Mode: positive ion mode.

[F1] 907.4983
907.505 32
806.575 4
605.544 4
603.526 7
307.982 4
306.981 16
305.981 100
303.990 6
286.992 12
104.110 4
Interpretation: Unknown. Elutes at 564 s.

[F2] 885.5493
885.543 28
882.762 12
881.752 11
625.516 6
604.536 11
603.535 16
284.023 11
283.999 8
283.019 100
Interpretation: Ion C45H83NaO13P+, likely [M+Na]+ of C45H83O13P; structure open. Likely class: Glycerophospholipids. Estimated probability 0.93. Elutes at 585 s.

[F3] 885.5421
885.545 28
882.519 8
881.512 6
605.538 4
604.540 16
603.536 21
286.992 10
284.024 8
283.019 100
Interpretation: Ion C45H83NaO13P+, likely [M+Na]+ of C45H83O13P; structure open. Likely class: Glycerophospholipids. Estimated probability 0.95. Elutes at 513 s.

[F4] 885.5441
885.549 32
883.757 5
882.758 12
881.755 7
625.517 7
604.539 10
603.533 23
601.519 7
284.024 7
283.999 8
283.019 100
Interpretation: Ion C45H83NaO13P+, likely [M+Na]+ of C45H83O13P; structure open. Likely class: Glycerophospholipids. Estimated probability 0.93. Elutes at 576 s.

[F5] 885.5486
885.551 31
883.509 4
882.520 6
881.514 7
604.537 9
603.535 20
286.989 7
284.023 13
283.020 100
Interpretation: Ion C45H83NaO13P+, likely [M+Na]+ of C45H83O13P; structure open. Estimated probability 0.96. Elutes at 495 s.

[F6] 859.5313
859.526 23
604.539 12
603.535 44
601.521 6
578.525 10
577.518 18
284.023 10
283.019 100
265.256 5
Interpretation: Ion C43H81NaO13P+, likely [M+Na]+ of C43H81O13P; structure open. Likely class: Glycerophospholipids. Estimated probability 0.96. Elutes at 492 s.

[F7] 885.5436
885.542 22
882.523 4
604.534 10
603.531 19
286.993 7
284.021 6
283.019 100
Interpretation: Ion C45H83NaO13P+, likely [M+Na]+ of C45H83O13P; structure open. Likely class: Glycerophospholipids. Estimated probability 0.96. Elutes at 500 s.

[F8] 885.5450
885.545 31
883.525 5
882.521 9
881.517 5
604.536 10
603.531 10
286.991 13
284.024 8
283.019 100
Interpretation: Ion C45H83NaO13P+, likely [M+Na]+ of C45H83O13P; structure open. Likely class: Glycerophospholipids. Estimated probability 0.95. Elutes at 507 s.

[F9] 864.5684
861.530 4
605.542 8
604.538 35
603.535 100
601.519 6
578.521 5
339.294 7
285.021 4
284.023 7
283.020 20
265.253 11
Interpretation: No confident match or formula. Elutes at 488 s.

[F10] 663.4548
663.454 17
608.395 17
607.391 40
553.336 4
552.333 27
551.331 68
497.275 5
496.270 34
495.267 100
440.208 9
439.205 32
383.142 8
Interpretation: Putatively Tris(2,4-di-tert-butylphenyl)phosphate (C42H63O4P, [M+H]+): CC(C)(C)c1ccc(OP(=O)(Oc2ccc(C(C)(C)C)cc2C(C)(C)C)Oc2ccc(C(C)(C)C)cc2C(C)(C)C)c(C(C)(C)C)c1. Elutes at 708 s.
Annotated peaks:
663.454 C42H64O4P+ (precursor)
607.391 C38H56O4P+ (loss of C4H8)
551.331 C34H48O4P+
495.267 C30H40O4P+
439.205 C26H32O4P+
383.142 C22H24O4P+

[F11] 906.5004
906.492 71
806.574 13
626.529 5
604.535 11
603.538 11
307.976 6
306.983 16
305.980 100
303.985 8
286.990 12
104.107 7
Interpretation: No annotation. Elutes at 561 s.

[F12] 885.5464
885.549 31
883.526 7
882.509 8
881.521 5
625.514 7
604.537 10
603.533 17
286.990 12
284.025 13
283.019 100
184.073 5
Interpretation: Ion C45H83NaO13P+, likely [M+Na]+ of C45H83O13P; structure open. Likely class: Glycerophospholipids. Estimated probability 0.95. Elutes at 503 s.

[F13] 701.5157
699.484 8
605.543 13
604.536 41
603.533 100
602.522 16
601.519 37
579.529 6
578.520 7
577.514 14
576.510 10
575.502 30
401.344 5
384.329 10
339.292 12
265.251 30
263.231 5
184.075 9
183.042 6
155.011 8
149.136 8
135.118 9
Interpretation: Ion C39H74O8P+, likely [M+H]+ of C39H73O8P; structure open. Likely class: Glycerophospholipids. Estimated probability 0.95. Elutes at 594 s.
Annotated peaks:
605.543 C39H73O4+ (loss of HO4P)
603.533 C39H71O4+ (loss of H3PO4)
601.519 C39H69O4+ (loss of H5O4P)
575.502 C37H67O4+
401.344 C27H45O2+
339.292 C21H39O3+
265.251 C18H33O+
135.118 C10H15+

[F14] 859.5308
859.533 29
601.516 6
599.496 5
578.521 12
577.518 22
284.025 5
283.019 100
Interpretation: Ion C43H81NaO13P+, likely [M+Na]+ of C43H81O13P; structure open. Likely class: Glycerophospholipids. Estimated probability 0.97. Elutes at 450 s.

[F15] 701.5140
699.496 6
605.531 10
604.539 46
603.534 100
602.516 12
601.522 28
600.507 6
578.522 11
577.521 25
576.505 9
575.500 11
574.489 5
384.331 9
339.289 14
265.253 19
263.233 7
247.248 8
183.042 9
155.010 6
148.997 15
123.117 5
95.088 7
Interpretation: Ion C39H74O8P+, likely [M+H]+ of C39H73O8P; structure open. Likely class: Glycerophospholipids. Estimated probability 0.94. Elutes at 610 s.
Annotated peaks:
603.534 C39H71O4+ (loss of H3PO4)
601.522 C39H69O4+ (loss of H5O4P)
577.521 C37H69O4+
575.500 C37H67O4+
339.289 C21H39O3+
265.253 C18H33O+
155.010 C3H8O5P+
123.117 C9H15+

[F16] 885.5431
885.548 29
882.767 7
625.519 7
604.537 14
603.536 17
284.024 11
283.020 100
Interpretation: Ion C45H83NaO13P+, likely [M+Na]+ of C45H83O13P; structure open. Likely class: Glycerophospholipids. Estimated probability 0.95. Elutes at 546 s.

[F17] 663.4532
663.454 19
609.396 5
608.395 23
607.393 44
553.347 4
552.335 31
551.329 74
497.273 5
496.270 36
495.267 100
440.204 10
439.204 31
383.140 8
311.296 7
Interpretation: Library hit: Tris(2,4-di-tert-butylphenyl)phosphate; C42H63O4P; [M+H]+; CC(C)(C)c1ccc(OP(=O)(Oc2ccc(C(C)(C)C)cc2C(C)(C)C)Oc2ccc(C(C)(C)C)cc2C(C)(C)C)c(C(C)(C)C)c1. Belongs to Organic acids and derivatives > Organic phosphoric acids and derivatives. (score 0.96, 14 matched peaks). Elutes at 707 s.
Annotated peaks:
663.454 C42H64O4P+ (precursor)
607.393 C38H56O4P+ (loss of C4H8)
551.329 C34H48O4P+
495.267 C30H40O4P+
439.204 C26H32O4P+
383.140 C22H24O4P+

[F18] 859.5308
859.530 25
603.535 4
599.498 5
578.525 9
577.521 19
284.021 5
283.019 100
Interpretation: Ion C43H81NaO13P+, likely [M+Na]+ of C43H81O13P; structure open. Likely class: Glycerophospholipids. Estimated probability 0.97. Elutes at 460 s.

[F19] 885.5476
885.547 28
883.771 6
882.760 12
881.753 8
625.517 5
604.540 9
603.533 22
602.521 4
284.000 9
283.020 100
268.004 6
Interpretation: Ion C45H83NaO13P+, likely [M+Na]+ of C45H83O13P; structure open. Likely class: Glycerophospholipids. Estimated probability 0.92. Elutes at 580 s.

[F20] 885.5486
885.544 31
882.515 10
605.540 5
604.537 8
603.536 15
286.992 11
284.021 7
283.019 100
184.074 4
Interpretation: Ion C45H83NaO13P+, likely [M+Na]+ of C45H83O13P; structure open. Estimated probability 0.96. Elutes at 514 s.

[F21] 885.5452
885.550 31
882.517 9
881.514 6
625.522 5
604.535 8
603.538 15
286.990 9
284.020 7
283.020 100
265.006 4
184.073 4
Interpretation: Ion C45H83NaO13P+, likely [M+Na]+ of C45H83O13P; structure open. Likely class: Glycerophospholipids. Estimated probability 0.95. Elutes at 511 s.
Annotated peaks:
885.550 C45H83NaO13P+ (precursor)
603.538 C39H71O4+

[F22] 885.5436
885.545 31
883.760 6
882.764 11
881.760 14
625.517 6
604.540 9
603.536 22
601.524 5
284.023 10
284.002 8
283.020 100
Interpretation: Ion C45H83NaO13P+, likely [M+Na]+ of C45H83O13P; structure open. Likely class: Glycerophospholipids. Estimated probability 0.93. Elutes at 586 s.

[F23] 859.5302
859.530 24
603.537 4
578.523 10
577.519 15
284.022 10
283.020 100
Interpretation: Ion C43H81NaO13P+, likely [M+Na]+ of C43H81O13P; structure open. Likely class: Glycerophospholipids. Estimated probability 0.97. Elutes at 461 s.

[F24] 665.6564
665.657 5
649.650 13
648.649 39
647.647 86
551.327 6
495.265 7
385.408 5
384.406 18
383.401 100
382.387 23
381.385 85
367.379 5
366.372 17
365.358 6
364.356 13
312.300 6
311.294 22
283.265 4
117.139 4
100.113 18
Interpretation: Ion C42H85N2O3+, likely [M+H]+ of C42H84N2O3; structure open. Likely class: Fatty Acyls. Estimated probability 0.99. Elutes at 680 s.
Annotated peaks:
665.657 C42H85N2O3+ (precursor)
647.647 C42H83N2O2+ (loss of H2O)
383.401 C24H51N2O+
381.385 C24H49N2O+
366.372 C24H48NO+
364.356 C24H46NO+
311.294 C20H39O2+
283.265 C18H35O2+
117.139 C6H17N2+
100.113 C6H14N+
Ranked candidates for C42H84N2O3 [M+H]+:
CCCCCCCCCCCCCCCCCC(=O)NCCCCCCNC(=O)CCCCCCCCCCC(O)CCCCCC (in silico) (0.19)
something else (0.81)

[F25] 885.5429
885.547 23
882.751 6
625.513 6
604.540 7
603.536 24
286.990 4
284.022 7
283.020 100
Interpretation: Ion C45H83NaO13P+, likely [M+Na]+ of C45H83O13P; structure open. Likely class: Glycerophospholipids. Estimated probability 0.95. Elutes at 544 s.

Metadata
Acquired on: maXis
Sample metadata: method: C18 UHPLC, positive mode, maXis Impact; run type: blank
Project: GFOP - Food - plate26 fruit/veg mixed
Repository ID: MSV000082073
